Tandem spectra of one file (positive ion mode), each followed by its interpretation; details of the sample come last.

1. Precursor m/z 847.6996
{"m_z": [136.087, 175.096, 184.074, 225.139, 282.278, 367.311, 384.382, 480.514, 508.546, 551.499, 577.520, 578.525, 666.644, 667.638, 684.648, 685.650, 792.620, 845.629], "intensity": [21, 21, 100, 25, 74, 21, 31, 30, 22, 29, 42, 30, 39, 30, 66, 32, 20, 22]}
No annotation. Retention 12.7 min.

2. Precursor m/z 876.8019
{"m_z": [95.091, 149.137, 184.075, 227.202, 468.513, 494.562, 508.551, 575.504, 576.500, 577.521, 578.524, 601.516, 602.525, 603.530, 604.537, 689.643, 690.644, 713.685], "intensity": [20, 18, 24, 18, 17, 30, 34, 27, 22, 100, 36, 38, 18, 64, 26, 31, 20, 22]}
Composition C55H106NO6+; not identified further. Retention 13.1 min.
Annotated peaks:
  m/z 468.513 C31H66NO+
  m/z 575.504 C37H67O4+
  m/z 576.500 C36H66NO4+
  m/z 577.521 C37H69O4+
  m/z 602.525 C39H70O4+•
  m/z 603.530 C39H71O4+
  m/z 689.643 C45H85O4+ loss of C10H21NO2

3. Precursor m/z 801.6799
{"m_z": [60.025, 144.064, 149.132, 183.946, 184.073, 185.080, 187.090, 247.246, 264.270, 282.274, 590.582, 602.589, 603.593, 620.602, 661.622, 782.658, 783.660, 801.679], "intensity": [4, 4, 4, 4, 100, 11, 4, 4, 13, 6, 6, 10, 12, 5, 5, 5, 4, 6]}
Lipid: SM 41:1;O2 (C46H93N2O6P, [M+H]+). Retention 13.3 min.
Annotated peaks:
  m/z 149.132 C11H17+
  m/z 602.589 C40H76NO2+ loss of C6H18NO4P
  m/z 801.679 precursor

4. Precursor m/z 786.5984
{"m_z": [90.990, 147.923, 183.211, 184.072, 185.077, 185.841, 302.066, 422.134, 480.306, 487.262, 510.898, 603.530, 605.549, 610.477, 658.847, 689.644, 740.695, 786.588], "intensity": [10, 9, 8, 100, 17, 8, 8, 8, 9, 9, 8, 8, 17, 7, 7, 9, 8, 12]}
Fragments are those of a phosphatidylcholine. Mass fits PC 36:2, C44H84NO8P, as [M+H]+. Retention 13.4 min.
Annotated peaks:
  m/z 183.211 C13H27+
  m/z 480.306 C23H47NO7P+
  m/z 603.530 C39H71O4+ loss of C5H14NO4P
  m/z 605.549 C39H73O4+ loss of C5H12NO4P
  m/z 610.477 C32H69NO7P+ loss of C12H16O

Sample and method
Species named by the depositors: Pseudomonas aeruginosa group
Mass spectrometer: maXis
Material: sputum culture in artificial CF medium
Setting: pH 8.5
Study: WinCF pH Experiments
Accession: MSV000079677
